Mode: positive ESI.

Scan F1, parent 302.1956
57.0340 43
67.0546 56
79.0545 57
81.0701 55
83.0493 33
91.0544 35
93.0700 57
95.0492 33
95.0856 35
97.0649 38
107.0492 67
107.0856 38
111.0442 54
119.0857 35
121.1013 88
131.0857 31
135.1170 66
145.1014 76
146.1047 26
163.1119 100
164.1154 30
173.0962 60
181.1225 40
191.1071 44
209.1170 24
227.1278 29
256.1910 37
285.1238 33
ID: Ion formula probably C15H28NO5+. Confidence 0.63. Elutes at 2.3 min.

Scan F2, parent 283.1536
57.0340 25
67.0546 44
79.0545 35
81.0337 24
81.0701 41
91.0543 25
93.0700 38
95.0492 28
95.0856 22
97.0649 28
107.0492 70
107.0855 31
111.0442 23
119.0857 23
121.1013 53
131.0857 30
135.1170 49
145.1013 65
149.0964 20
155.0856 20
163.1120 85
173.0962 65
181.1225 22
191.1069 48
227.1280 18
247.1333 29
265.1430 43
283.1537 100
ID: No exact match. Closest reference: Dihydroartemisinin, CC1CCC2C(C)C(O)OC3OC4(C)CCC1C32OO4 ([M+H-H2O]+ 267.1591), shifted by +15.9949 (+O). 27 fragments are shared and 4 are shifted. That gives C15H23O5+. The scaffold is a hypothesis. Elutes at 2.3 min.

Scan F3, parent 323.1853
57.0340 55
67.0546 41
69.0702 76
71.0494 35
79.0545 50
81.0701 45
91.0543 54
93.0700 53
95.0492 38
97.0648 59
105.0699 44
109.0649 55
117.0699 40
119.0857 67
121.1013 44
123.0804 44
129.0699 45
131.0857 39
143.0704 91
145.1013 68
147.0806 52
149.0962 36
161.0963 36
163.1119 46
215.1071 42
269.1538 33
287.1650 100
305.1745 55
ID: C18H27O5+; most likely C18H26O5 as [M+H]+. No structure assigned. Confidence 0.72. Elutes at 2.3 min.

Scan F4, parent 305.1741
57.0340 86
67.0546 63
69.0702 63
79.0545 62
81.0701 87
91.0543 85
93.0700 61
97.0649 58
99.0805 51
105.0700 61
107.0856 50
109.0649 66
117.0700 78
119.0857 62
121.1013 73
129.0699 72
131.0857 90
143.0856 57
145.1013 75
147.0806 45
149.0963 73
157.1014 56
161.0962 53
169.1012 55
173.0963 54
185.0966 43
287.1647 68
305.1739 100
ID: Assigned ions: 131.0857 C10H11+, 91.0543 C7H7+, 81.0701 C6H9+, 57.0340 C3H5O+. Ion formula C18H25O4+; adduct and structure open. Confidence 1.00. Elutes at 2.3 min.

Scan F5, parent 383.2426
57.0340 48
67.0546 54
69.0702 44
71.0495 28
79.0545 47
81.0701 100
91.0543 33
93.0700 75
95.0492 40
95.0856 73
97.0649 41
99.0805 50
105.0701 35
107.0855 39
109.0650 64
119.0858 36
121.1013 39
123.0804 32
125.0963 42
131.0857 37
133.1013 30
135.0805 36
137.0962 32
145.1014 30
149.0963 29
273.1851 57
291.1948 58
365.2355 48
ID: Main product ions: 109.0650 C7H9O+, 95.0856 C7H11+, 93.0700 C7H9+, 81.0701 C6H9+. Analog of 5-(4-acetyloxy-3-hydroxy-2,5,5,8a-tetramethyl-3,4,4a,6,7,8-hexahydronaphthalen-1-yl)-3-methylpentanoic acid (CC(=O)OC1C(O)C(C)=C(CCC(C)CC(=O)O)C2(C)CCCC(C)(C)C12); mass difference +1.9793, +O -CH2. (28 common, 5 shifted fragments) Likely C21H34O6, observed as [M+H]+. The scaffold is a hypothesis. Elutes at 2.4 min.

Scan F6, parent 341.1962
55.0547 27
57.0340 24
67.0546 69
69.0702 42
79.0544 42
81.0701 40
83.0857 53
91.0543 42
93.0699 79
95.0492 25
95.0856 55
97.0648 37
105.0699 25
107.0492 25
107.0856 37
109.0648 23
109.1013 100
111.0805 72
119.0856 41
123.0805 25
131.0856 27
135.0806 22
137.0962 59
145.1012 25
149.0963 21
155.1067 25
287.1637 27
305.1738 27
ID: Main product ions: 111.0805 C7H11O+, 109.1013 C8H13+, 93.0699 C7H9+, 67.0546 C5H7+. C18H29O6+; most likely C18H28O6 as [M+H]+. No structure assigned. Confidence 0.74. Elutes at 2.5 min.

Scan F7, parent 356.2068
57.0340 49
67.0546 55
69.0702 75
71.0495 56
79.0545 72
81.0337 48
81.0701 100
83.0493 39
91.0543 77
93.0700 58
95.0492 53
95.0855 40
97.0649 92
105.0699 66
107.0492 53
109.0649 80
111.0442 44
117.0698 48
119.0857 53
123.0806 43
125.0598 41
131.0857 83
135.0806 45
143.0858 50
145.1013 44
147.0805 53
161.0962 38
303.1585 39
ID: Fragments: 97.0649 C6H9O+, 81.0701 C6H9+. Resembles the [M+NH4]+ spectrum of a known compound (CC=CC1=C(CO)C(=O)C2(C(O)C=C(C)C)OC2C1O, m/z 298.1649); the precursor differs by +C3H6O. 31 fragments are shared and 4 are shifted. Ion C18H30NO6+, neutral C18H26O6. The scaffold is a hypothesis. Elutes at 2.5 min.

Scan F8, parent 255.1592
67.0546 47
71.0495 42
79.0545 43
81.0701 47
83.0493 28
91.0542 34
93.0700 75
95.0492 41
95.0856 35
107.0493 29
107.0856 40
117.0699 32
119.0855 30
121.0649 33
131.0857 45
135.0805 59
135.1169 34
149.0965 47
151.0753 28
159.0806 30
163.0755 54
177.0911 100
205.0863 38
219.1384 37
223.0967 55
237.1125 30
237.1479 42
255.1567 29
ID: C14H23O4+; most likely C14H22O4 as [M+H]+. No structure assigned. Confidence 0.91. Elutes at 2.6 min.

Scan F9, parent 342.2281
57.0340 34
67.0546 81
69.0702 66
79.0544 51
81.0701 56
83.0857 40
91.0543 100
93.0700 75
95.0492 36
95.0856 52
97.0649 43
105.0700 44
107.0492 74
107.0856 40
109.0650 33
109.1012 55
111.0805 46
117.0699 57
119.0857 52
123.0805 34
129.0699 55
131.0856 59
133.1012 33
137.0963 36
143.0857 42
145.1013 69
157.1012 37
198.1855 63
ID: Assigned ions: 93.0700 C7H9+, 91.0543 C7H7+, 67.0546 C5H7+. Ion formula C18H32NO5+; adduct and structure open. Confidence 0.99. Elutes at 2.6 min.

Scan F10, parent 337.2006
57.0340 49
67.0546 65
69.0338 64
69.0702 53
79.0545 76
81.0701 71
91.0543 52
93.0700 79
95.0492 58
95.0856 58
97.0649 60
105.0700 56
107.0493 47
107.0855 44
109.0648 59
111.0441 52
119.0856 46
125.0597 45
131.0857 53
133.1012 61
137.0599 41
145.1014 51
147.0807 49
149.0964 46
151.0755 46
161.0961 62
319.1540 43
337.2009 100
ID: Main product ions: 93.0700 C7H9+, 81.0701 C6H9+, 79.0545 C6H7+. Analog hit: 7-hydroxy-1,4a-dimethyl-9-oxo-7-propan-2-yl-2,3,4,4b,5,6,10,10a-octahydrophenanthrene-1-carboxylic acid | CC(C)C1(O)C=C2C(=O)CC3C(C)(C(=O)O)CCCC3(C)C2CC1 | [M+H]+ | delta +1.9793 | +O -CH2. 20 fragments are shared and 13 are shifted. Formula C19H28O5, [M+H]+. The formula is firmer than the structure. Elutes at 2.6 min.

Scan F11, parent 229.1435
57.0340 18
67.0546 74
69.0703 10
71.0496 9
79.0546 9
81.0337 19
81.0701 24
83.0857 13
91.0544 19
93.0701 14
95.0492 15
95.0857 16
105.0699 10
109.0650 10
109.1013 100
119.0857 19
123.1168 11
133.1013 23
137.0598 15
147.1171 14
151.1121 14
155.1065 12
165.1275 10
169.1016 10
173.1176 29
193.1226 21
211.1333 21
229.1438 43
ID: Assigned ions: 109.1013 C8H13+, 67.0546 C5H7+. C12H21O4+; most likely C12H20O4 as [M+H]+. No structure assigned. Confidence 0.86. Elutes at 2.7 min.

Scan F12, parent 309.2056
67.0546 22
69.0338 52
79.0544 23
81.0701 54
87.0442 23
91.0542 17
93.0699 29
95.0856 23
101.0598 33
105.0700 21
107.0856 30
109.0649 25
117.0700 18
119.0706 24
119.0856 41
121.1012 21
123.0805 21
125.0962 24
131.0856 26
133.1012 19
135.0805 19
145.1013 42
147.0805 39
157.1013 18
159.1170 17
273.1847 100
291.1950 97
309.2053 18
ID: Ion formula C18H29O4+; adduct and structure open. Possibly formed in the source. Confidence 1.00. Elutes at 2.7 min.

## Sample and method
Source given for the study: environmental samples
Mass spectrometer: Q Exactive
Preparation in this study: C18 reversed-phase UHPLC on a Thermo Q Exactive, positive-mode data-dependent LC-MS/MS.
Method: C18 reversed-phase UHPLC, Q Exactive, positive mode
Dataset: EMP 500 Metabolomics
Keywords: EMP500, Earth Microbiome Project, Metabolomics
